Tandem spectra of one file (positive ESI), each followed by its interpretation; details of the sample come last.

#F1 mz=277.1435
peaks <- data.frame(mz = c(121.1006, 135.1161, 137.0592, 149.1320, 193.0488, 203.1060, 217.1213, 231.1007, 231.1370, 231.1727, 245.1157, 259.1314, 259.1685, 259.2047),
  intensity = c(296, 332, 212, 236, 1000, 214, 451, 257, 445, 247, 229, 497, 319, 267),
  ann = c("C9H13+", "C10H15+", "C8H9O2+", "C11H17+", "C10H9O4+ (loss of C6H12)", "C13H15O2+ (loss of C3H6O2)", "C14H17O2+ (loss of C2H4O2)", "C14H15O3+ (loss of C2H6O)", "C15H19O2+ (loss of CH2O2)", NA, "C15H17O3+ (loss of CH4O)", "C16H19O3+ (loss of H2O)", NA, NA))
Result: Composition C16H21O4+; not identified further. Confidence 0.97. RT = 15.9 min

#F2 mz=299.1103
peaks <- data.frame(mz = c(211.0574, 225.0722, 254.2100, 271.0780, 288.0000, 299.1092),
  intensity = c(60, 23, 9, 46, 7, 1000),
  ann = c("C8H12NaO5+ (loss of C4H8O2)", "C9H14NaO5+ (loss of C3H6O2)", NA, "C10H16NaO7+ (loss of C2H4)", NA, "precursor"))
Result: Triethyl citrate, CCOC(=O)CC(O)(CC(=O)OCC)C(=O)OCC; C12H20O7, [M+Na]+. No standard was run. Likely class: Carboxylic acids and derivatives. Confidence 0.92. RT = 6.0 min.
Structure candidates for C12H20O7 [M+Na]+, most likely first: Triethyl citrate, CCOC(=O)CC(O)(CC(=O)OCC)C(=O)OCC: 0.92 | something else: 0.08

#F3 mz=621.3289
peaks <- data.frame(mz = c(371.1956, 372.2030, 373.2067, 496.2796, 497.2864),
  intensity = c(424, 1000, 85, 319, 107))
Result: No annotation. RT = 7.4 min

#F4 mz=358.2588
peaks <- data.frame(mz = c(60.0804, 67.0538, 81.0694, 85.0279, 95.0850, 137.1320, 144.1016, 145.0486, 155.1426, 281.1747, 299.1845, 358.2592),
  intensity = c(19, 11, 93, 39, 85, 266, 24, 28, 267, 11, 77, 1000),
  ann = c("C3H10N+", "C5H7+", "C6H9+", "C4H5O2+", "C7H11+", "C10H17+", "C7H14NO2+", "C6H9O4+", "C10H19O+", NA, "C16H27O5+ (loss of C3H9N)", "precursor"))
Result: Composition C19H36NO5+; not identified further. Confidence 0.99. RT = 7.4 min

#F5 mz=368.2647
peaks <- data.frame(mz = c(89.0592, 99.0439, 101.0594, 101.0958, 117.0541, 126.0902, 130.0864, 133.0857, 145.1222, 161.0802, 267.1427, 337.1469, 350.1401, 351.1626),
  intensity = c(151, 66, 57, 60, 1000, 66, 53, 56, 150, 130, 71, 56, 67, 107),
  ann = c("C4H9O2+", "C5H7O2+", "C5H9O2+", "C6H13O+", "C5H9O3+", NA, NA, "C6H13O3+", "C8H17O2+", "C7H13O4+", "C11H23O7+", NA, NA, NA))
Result: Ion C17H38NO7+, likely [M+NH4]+ of C17H34O7; structure open. Confidence 0.96. RT = 6.5 min.
Structure candidates for C17H34O7 [M+NH4]+, most likely first: CCCCOCCOCCOCCOCCOCCC(=O)OCC: 0.32 | CCCCCCOCCOCCOCCOCCOCC(=O)OC: 0.20 | something else: 0.48

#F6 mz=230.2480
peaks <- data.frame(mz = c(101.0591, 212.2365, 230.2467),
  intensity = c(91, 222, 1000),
  ann = c(NA, "C14H30N+ (loss of H2O)", "precursor"))
Result: Ion C14H32NO+, likely [M+H]+ of C14H31NO; structure open. Confidence 0.99. RT = 6.9 min

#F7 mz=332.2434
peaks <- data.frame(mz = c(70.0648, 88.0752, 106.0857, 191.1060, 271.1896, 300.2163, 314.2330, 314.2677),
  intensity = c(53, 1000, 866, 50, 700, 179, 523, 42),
  ann = c("C4H8N+", "C4H10NO+", "C4H12NO2+", NA, "C15H27O4+ (loss of C2H7NO)", "C16H30NO4+ (loss of CH4O)", NA, NA))
Result: Ion C17H34NO5+, likely [M+H]+ of C17H33NO5; structure open. Confidence 0.98. RT = 6.8 min.
Structure candidates for C17H33NO5 [M+H]+, most likely first: O=C(O)CCCCCCCCCCCC(=O)OCCNCCO (in silico): 0.21 | something else: 0.79

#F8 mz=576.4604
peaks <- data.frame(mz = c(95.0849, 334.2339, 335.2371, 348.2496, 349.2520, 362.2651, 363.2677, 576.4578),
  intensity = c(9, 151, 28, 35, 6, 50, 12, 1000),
  ann = c("C7H11+", "C18H33NNaO3+", NA, "C19H35NNaO3+", NA, "C20H37NNaO3+", NA, "precursor"))
Result: Ion C33H63NNaO5+, likely [M+Na]+ of C33H63NO5; structure open. Likely class: Carboxylic acids and derivatives. Confidence 0.97. RT = 13.2 min.
Structure candidates for C33H63NO5 [M+Na]+, most likely first: NAGly 15:0/16:0, CCCCCCCCCCCCCCC(=O)OC(CCCCCCCC)CCCCCCC(=O)NCC(=O)O: 0.19 | Topostin B-553, CCCCCCCCCCCCCC(CC(=O)NCC(=O)O)OC(=O)CCCCCCCCCCCC(C)C: 0.06 | CC(C)CCCCCCCCCCCC(=O)OC(CCCCCCCCCCC(C)C)CC(=O)NCC(=O)O: 0.03 | something else: 0.72

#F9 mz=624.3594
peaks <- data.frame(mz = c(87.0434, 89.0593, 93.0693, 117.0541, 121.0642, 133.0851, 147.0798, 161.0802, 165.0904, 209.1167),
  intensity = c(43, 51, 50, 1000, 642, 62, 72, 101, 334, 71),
  ann = c("C4H7O2+", "C4H9O2+", "C7H9+", "C5H9O3+", "C8H9O+", "C6H13O3+", "C10H11O+", "C7H13O4+", "C10H13O2+", "C12H17O3+"))
Result: Ion C29H54NO13+, likely [M+NH4]+ of C29H50O13; structure open. Likely class: Phenol ethers. Confidence 0.96. RT = 7.3 min.
Structure candidates for C29H50O13 [M+NH4]+, most likely first: COC(=O)COCCOCCOCCOCCOCCOCCOCCOCCOCCOCCOc1ccccc1: 0.47 | O=C(O)CCOCCOCCOCCOCCOCCOCCOCCOCCOCCOCCOc1ccccc1: 0.12 | something else: 0.41

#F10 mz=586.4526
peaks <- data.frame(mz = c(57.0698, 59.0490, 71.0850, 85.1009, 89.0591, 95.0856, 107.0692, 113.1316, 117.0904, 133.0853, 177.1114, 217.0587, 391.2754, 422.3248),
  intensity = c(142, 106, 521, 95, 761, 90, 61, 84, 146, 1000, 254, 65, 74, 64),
  ann = c("C4H9+", "C3H7O+", "C5H11+", "C6H13+", "C4H9O2+", NA, "C4H11O3+", "C8H17+", "C6H13O2+", "C6H13O3+", "C8H17O4+", NA, NA, NA))
Result: Level 3: related to the [M+NH4]+ ion of Polidocanol, CCCCCCCCCCCCOCCOCCOCCOCCOCCOCCOCCOCCOCCO, with -CH2 (-14.0157 Da). That gives C29H60O10 ([M+NH4]+). The formula is firmer than the structure. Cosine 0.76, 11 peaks. RT = 9.7 min

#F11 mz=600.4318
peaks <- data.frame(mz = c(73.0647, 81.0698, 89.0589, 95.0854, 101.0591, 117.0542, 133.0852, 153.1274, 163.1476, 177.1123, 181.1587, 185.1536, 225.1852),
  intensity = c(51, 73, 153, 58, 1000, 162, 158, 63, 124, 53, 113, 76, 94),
  ann = c("C4H9O+", "C6H9+", "C4H9O2+", "C7H11+", "C5H9O2+", "C5H9O3+", "C6H13O3+", "C10H17O+", "C12H19+", "C8H17O4+", "C12H21O+", "C11H21O2+", NA))
Result: Ion C29H62NO11+, likely [M+NH4]+ of C29H58O11; structure open. Confidence 0.94. RT = 8.9 min.
Structure candidates for C29H58O11 [M+NH4]+, most likely first: COC(=O)CCCCCCCCCCCOCCOCCOCCOCCOCCOCCOCCOCCO (in silico): 0.13 | something else: 0.87

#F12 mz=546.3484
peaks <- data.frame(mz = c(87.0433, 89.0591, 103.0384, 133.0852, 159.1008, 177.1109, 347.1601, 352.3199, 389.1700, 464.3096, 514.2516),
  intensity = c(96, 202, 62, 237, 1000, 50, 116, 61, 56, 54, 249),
  ann = c("C4H7O2+", "C4H9O2+", "C4H7O3+", "C6H13O3+", "C8H15O3+", "C8H17O4+", NA, "C22H42NO2+", NA, NA, NA))
Result: Ion C24H52NO12+, likely [M+NH4]+ of C24H48O12; structure open. Likely class: Carboxylic acids and derivatives. Confidence 0.97. RT = 6.1 min.
Structure candidates for C24H48O12 [M+NH4]+, most likely first: CCCCOC(=O)COCCOCCOCCOCCOCCOCCOCCOCCOCCO (in silico): 0.10 | something else: 0.90

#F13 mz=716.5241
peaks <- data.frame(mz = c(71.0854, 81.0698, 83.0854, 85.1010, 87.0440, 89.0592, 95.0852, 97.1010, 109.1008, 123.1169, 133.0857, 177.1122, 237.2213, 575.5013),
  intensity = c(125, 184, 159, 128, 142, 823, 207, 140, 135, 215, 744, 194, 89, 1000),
  ann = c("C5H11+", "C6H9+", "C6H11+", "C6H13+", "C4H7O2+", NA, "C7H11+", "C7H13+", "C8H13+", "C9H15+", NA, NA, NA, "C37H67O4+"))
Result: Composition C39H75NO8P+; not identified further. Likely class: Glycerophospholipids. Confidence 0.93. RT = 11.9 min

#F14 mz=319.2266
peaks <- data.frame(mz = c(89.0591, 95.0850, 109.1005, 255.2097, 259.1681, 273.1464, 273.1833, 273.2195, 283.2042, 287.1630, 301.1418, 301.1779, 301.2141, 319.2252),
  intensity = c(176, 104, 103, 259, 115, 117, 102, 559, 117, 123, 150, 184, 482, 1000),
  ann = c(NA, "C7H11+", "C8H13+", "C19H27+ (loss of CH2O2 + H2O)", "C17H23O2+ (loss of C3H8O)", NA, "C18H25O2+ (loss of C2H6O)", "C19H29O+ (loss of CH2O2)", "C20H27O+ (loss of 2 H2O)", NA, NA, NA, "C20H29O2+ (loss of H2O)", "precursor"))
Result: Composition C20H31O3+; not identified further. Confidence 1.00. RT = 15.3 min

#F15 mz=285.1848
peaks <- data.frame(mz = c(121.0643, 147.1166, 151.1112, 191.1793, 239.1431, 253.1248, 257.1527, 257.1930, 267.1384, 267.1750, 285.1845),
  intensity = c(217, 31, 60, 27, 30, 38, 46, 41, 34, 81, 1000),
  ann = c("C8H9O+", "C11H15+", "C10H15O+", NA, NA, NA, "C17H21O2+ (loss of C2H4)", NA, NA, NA, "precursor"))
Result: Composition C19H25O2+; not identified further. Likely class: Steroids and steroid derivatives. Confidence 1.00. RT = 7.3 min.
Structure candidates for C19H24O2 [M+H]+, most likely first: Androsta-1,4-Dien-3,17-Dione, CC12C=CC(=O)C=C1CCC1C2CCC2(C)C(=O)CCC12: 0.15 | CC12CCC3C(CCC4=CC(=O)C=CC43C)C1CC(=O)C2: 0.07 | something else: 0.78

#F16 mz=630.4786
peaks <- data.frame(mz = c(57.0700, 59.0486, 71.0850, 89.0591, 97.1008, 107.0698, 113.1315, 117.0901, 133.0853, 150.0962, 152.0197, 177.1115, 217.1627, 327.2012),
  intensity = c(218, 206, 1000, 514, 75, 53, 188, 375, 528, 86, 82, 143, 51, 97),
  ann = c("C4H9+", "C3H7O+", "C5H11+", "C4H9O2+", "C7H13+", "C4H11O3+", "C8H17+", "C6H13O2+", "C6H13O3+", NA, NA, "C8H17O4+", NA, NA))
Result: Ion C31H68NO11+, likely [M+NH4]+ of C31H64O11; structure open. Likely class: Organooxygen compounds. Confidence 0.97. RT = 9.7 min.
Structure candidates for C31H64O11 [M+NH4]+, most likely first: CCCCCCCCOCC(C)OCC(C)OCC(C)OCCOCCOCCOCCOCCOCCOCCO (in silico): 0.14 | CCCCC(CC)COCC(C)OCC(C)OCC(C)OCCOCCOCCOCCOCCOCCOCCO (in silico): 0.05 | CCCCCCCCCCCOCCOCCOCCOCCOCCOCCOCCOCCOCCOCCO: 0.04 | something else: 0.77

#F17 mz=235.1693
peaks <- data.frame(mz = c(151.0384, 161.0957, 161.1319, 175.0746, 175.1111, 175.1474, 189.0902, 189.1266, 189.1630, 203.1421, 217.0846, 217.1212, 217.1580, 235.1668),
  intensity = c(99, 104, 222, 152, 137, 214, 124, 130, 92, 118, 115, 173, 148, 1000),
  ann = c(NA, "C11H13O+ (loss of C4H10O)", "C12H17+ (loss of C3H6O2)", NA, "C12H15O+ (loss of C3H8O)", "C13H19+ (loss of C2H4O2)", NA, "C13H17O+ (loss of C2H6O)", "C14H21+ (loss of CH2O2)", "C14H19O+ (loss of CH4O)", NA, NA, "C15H21O+ (loss of H2O)", "precursor"))
Result: Composition C15H23O2+; not identified further. Confidence 1.00. RT = 15.5 min

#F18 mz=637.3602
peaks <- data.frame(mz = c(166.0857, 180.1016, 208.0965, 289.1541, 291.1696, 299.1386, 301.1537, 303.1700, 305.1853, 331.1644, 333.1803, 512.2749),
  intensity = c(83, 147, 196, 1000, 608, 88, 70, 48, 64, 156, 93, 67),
  ann = c("C9H12NO2+", "C10H14NO2+", "C11H14NO3+", "C16H21N2O3+", "C16H23N2O3+", "C17H19N2O3+", "C17H21N2O3+", "C17H23N2O3+", "C17H25N2O3+", "C18H23N2O4+", "C18H25N2O4+", NA))
Result: Ion C35H49N4O7+, likely [M+H]+ of C35H48N4O7; structure open. Likely class: Tetrapyrroles and derivatives. Confidence 0.91. RT = 8.2 min

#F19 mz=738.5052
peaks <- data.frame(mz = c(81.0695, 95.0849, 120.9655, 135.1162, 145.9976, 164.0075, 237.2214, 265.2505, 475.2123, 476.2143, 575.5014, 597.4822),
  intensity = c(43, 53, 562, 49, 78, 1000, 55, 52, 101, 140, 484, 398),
  ann = c("C6H9+", "C7H11+", NA, "C10H15+", "C2H6NNaO3P+", "C2H8NNaO4P+", NA, NA, NA, NA, "C37H67O4+", "C37H66NaO4+"))
Result: Ion C39H74NNaO8P+, likely [M+Na]+ of C39H74NO8P; structure open. Likely class: Glycerophospholipids. Confidence 0.93. RT = 13.9 min

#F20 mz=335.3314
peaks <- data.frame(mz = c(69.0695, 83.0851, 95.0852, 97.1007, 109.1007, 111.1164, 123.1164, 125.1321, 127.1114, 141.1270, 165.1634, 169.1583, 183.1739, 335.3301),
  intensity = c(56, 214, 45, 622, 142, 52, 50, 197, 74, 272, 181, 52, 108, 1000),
  ann = c("C5H9+", "C6H11+", "C7H11+", "C7H13+", "C8H13+", "C8H15+", "C9H15+", "C9H17+", "C8H15O+", "C9H17O+", "C12H21+", "C11H21O+", "C12H23O+", "precursor"))
Result: Composition C23H43O+; not identified further. Confidence 0.91. RT = 11.7 min

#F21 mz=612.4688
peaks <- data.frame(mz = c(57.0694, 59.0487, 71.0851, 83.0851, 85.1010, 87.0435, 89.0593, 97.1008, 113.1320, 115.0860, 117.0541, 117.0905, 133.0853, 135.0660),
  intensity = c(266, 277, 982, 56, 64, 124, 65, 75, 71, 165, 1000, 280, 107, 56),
  ann = c("C4H9+", "C3H7O+", "C5H11+", "C6H11+", "C6H13+", "C4H7O2+", "C4H9O2+", "C7H13+", "C8H17+", NA, "C5H9O3+", "C6H13O2+", "C6H13O3+", NA))
Result: Ion C31H66NO10+, likely [M+NH4]+ of C31H62O10; structure open. Confidence 0.91. RT = 10.8 min

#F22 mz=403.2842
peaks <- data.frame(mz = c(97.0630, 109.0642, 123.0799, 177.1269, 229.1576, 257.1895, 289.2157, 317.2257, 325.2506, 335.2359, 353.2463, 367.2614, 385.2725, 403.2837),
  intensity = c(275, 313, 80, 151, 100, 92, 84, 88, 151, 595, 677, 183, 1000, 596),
  ann = c(NA, "C7H9O+", "C8H11O+", "C12H17O+", "C16H21O+", "C18H25O+", "C19H29O2+", "C24H29+ (loss of CH10O4)", "C23H33O+ (loss of C2H6O3)", "C24H31O+ (loss of CH8O3)", "C24H33O2+ (loss of CH6O2)", "C25H35O2+ (loss of 2 H2O)", "C25H37O3+ (loss of H2O)", "precursor"))
Result: Composition C25H39O4+; not identified further. Likely class: Steroids and steroid derivatives. Confidence 1.00. RT = 9.3 min

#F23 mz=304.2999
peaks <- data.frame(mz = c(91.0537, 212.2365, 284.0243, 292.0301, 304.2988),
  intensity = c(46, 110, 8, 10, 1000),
  ann = c("C7H7+", "C14H30N+ (loss of C7H8)", NA, NA, "precursor"))
Result: Composition C21H38N+; not identified further. Likely class: Benzene and substituted derivatives. Confidence 1.00. RT = 9.0 min

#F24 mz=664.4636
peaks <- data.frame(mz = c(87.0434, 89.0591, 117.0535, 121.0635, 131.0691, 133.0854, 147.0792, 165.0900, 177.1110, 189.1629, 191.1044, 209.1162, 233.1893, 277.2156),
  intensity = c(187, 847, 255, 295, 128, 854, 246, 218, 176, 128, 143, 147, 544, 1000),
  ann = c("C4H7O2+", "C4H9O2+", "C5H9O3+", "C8H9O+", "C6H11O3+", "C6H13O3+", "C10H11O+", "C10H13O2+", "C8H17O4+", "C14H21+", NA, "C12H17O3+", "C16H25O+", "C18H29O2+"))
Result: Ion C34H66NO11+, likely [M+NH4]+ of C34H62O11; structure open. Confidence 0.93. RT = 9.5 min.
Structure candidates for C34H62O11 [M+NH4]+, most likely first: Oxtoxynol-10, CC(C)(C)CC(C)(C)c1ccc(OCCOCCOCCOCCOCCOCCOCCOCCOCCOCCO)cc1: 0.53 | CCCCCCCCc1ccc(OCCOCCOCCOCCOCCOCCOCCOCCOCCOCCO)cc1: 0.08 | something else: 0.39

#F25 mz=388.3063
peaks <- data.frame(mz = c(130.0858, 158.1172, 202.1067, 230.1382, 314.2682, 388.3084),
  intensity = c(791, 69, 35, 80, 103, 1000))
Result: No annotation. RT = 8.7 min

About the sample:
Source given for the study: environmental samples
Instrument: LTQ Orbitrap Elite
Method: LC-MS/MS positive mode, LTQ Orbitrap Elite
Site: Tijuana River
Extract: PPL solid-phase extraction
Setting: river water (Tijuana River)
Latitude and longitude as deposited: 32.55 N, 117.08 W
Material: seawater or river water
Project: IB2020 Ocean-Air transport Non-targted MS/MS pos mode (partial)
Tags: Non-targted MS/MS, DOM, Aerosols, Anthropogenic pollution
